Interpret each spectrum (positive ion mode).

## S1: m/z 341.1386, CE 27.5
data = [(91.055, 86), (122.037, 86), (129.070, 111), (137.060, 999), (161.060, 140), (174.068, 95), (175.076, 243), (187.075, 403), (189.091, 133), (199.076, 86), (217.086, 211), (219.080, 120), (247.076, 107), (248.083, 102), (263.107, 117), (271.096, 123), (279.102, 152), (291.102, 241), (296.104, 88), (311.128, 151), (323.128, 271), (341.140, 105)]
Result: Ion formula C20H21O5+; adduct and structure open. Estimated probability 1.00.

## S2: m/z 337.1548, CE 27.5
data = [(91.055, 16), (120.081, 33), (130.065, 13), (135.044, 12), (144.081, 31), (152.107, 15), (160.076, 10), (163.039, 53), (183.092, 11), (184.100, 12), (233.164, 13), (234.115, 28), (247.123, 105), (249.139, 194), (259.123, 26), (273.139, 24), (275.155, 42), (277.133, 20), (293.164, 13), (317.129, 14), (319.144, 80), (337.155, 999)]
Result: Assigned ions: 249.139 C17H17N2+, 247.123 C17H15N2+. C20H21N2O3+; most likely C20H20N2O3 as [M+H]+. No structure assigned. Estimated probability 0.72.

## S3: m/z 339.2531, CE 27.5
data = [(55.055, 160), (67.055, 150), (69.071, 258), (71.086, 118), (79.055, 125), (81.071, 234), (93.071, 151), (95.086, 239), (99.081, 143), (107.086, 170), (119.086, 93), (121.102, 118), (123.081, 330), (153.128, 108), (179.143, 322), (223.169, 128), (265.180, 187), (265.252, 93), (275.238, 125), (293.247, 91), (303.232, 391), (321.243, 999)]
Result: Main product ions: 321.243 C20H33O3+, 303.232 C20H31O2+, 179.143 C12H19O+, 123.081 C8H11O+. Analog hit: FA 18:2;O3 | [M+H-H2O]+ | delta +28.0313 | +C2H4. That gives C20H35O4+. The formula is firmer than the structure.

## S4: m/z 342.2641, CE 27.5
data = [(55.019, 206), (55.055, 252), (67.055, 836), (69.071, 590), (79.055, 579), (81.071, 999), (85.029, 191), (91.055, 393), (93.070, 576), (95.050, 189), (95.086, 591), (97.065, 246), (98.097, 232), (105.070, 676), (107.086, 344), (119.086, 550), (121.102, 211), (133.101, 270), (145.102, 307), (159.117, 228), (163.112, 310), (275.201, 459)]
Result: Ion formula C19H36NO4+; adduct and structure open. Estimated probability 1.00.

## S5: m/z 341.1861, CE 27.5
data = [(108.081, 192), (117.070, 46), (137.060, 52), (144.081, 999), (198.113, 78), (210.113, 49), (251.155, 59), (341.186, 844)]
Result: [M+H]+ of C20H24N2O3. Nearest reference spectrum Yohimbic Acid, C1C2CCC(O)C(C(=O)O)C2CC2c3[nH]c4ccccc4c3CCN12; the fit is partial, so an isomer is as likely.

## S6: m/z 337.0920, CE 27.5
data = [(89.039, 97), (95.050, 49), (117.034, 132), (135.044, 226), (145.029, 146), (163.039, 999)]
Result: C16H17O8+; most likely C16H16O8 as [M+H]+. No structure assigned. Estimated probability 0.81.
Possible structures for C16H16O8 [M+H]+ (probability): Dactylifric acid, O=C(C=Cc1ccc(O)c(O)c1)OC1C=C(C(=O)O)CC(O)C1O 14%; 3-Caffeoylquinic acid lactone, O=C(C=Cc1ccc(O)c(O)c1)OC1CC2(O)CC(OC2=O)C1O 9%; 4-o-caffeoylshikimic acid, O=C(C=Cc1ccc(O)c(O)c1)OC1C(O)C=C(C(=O)O)CC1O 7%; O=C(C=Cc1ccc(O)c(O)c1)OC12CC(O)C(O)C(C1)OC2=O 5%; none of these 65%

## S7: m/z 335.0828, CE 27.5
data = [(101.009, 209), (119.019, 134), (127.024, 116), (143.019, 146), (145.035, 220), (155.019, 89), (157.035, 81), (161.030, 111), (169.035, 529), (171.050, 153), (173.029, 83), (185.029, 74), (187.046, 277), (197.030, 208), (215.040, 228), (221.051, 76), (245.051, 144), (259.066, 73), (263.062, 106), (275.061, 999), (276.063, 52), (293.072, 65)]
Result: Unassigned.

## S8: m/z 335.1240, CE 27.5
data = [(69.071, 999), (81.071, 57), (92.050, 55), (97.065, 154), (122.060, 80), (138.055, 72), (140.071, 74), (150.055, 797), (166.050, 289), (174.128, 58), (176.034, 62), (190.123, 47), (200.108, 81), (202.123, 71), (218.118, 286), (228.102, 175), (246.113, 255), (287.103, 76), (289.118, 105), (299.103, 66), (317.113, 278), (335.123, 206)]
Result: Ion formula C16H19N2O6+; adduct and structure open. Estimated probability 0.95.

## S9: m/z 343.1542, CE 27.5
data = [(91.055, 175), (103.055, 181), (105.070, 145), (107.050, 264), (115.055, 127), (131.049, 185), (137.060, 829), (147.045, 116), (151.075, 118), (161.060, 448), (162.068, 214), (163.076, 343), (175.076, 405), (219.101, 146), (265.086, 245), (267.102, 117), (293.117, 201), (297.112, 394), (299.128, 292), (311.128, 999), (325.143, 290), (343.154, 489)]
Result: Peaks explained: 311.128 C19H19O4+, 161.060 C10H9O2+, 137.060 C8H9O2+. Ion formula C20H23O5+; adduct and structure open. Estimated probability 1.00.

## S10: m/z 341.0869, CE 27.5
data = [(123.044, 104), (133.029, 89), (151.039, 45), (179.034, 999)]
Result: Losses: C6H10O5 (an anhydrohexose) to 179.034. [M+H]+ of Esculin (C15H16O9); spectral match. O=c1ccc2cc(OC3OC(CO)C(O)C(O)C3O)c(O)cc2o1 Could also be Cichoriin (O=c1ccc2cc(O)c(OC3OC(CO)C(O)C(O)C3O)cc2o1).

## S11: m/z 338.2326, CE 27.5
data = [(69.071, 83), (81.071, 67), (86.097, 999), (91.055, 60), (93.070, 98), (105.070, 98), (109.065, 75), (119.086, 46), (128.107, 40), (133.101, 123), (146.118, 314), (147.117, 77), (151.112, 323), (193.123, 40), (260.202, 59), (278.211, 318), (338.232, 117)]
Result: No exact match. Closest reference: JA-L-Ile, CCC=CCC1C(=O)CCC1CC(=O)NC(C(=O)O)C(C)CC ([M+H]+ 324.2169), shifted by +14.0157 (+CH2). Likely C19H31NO4, observed as [M+H]+. Likely change: one more CH2 (methylated form or homolog).

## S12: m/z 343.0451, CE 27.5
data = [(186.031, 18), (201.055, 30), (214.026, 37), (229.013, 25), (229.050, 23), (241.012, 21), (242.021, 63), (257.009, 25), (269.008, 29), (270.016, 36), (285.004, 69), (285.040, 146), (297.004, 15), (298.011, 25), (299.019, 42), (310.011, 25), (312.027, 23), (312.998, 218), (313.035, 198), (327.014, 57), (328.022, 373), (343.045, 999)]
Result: Ion formula C17H11O8+; adduct and structure open. Estimated probability 0.99.

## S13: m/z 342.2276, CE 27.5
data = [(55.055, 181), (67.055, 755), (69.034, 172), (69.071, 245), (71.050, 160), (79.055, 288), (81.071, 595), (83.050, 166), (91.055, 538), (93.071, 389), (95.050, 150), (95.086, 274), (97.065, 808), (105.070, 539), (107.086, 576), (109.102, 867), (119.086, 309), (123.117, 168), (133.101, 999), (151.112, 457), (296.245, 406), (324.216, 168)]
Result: C18H32NO5+; most likely C18H28O5 as [M+NH4]+. No structure assigned. Estimated probability 0.95.

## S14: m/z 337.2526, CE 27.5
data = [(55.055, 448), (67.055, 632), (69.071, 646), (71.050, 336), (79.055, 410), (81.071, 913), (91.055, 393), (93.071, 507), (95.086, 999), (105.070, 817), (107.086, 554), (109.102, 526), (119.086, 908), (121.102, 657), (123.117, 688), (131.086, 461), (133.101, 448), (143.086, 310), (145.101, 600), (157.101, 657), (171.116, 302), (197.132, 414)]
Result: No confident match or formula.

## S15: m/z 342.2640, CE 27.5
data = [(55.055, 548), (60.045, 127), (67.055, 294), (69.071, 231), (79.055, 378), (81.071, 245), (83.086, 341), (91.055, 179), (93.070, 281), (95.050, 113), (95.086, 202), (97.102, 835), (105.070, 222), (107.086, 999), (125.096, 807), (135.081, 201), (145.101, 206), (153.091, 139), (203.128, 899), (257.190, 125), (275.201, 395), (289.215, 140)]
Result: Peaks explained: 203.128 C10H19O4+, 107.086 C8H11+, 97.102 C7H13+. C19H36NO4+; most likely C19H32O4 as [M+NH4]+. No structure assigned. Estimated probability 0.94.

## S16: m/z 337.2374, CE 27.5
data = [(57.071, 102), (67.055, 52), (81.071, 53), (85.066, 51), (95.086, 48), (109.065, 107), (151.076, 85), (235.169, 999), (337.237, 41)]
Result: Fragment formulas: 235.169 C15H23O2+, 109.065 C7H9O+. Ion formula C20H33O4+; adduct and structure open. Estimated probability 1.00.

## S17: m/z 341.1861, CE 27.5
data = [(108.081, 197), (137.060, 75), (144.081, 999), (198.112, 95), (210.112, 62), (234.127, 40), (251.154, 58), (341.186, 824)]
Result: Peaks explained: 198.112 C10H16NO3+, 144.081 C10H10N+. Formula C20H24N2O3, ion [M+H]+. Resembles Yohimbic Acid (O=C(O)C1C(O)CCC2CN3CCc4c([nH]c5ccccc45)C3CC21) but not peak for peak; possibly an isomer.

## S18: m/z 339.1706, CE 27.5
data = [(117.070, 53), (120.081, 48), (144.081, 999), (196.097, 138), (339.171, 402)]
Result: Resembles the [M+H]+ spectrum of Yohimbine (COC(=O)C1C(O)CCC2CN3CCc4c([nH]c5ccccc45)C3CC21, m/z 355.2016); the precursor differs by -CH4. Ion C20H23N2O3+, neutral C20H22N2O3. The formula is firmer than the structure.

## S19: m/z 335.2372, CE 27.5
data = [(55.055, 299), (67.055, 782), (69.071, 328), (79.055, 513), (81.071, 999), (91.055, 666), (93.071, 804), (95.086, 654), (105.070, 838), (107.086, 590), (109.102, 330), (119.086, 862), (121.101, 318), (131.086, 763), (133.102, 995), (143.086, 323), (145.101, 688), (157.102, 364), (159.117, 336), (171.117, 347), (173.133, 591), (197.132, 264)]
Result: Fragment formulas: 133.102 C10H13+, 81.071 C6H9+. Formula only (level 4): ion C24H31O+; adduct uncertain.

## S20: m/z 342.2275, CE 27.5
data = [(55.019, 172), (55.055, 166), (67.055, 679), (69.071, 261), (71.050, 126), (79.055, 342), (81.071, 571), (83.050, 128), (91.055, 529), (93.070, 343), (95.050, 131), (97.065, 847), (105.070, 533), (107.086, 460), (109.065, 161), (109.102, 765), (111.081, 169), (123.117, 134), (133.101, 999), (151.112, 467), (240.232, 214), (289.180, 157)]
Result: Ion formula C18H32NO5+; adduct and structure open. Estimated probability 0.99.

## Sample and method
Species named by the depositors: Nyssa sinensis
MS platform: Q Exactive
Dataset: Reference metabolome of Nyssa sinensis, several tissues, redundant spectra removed
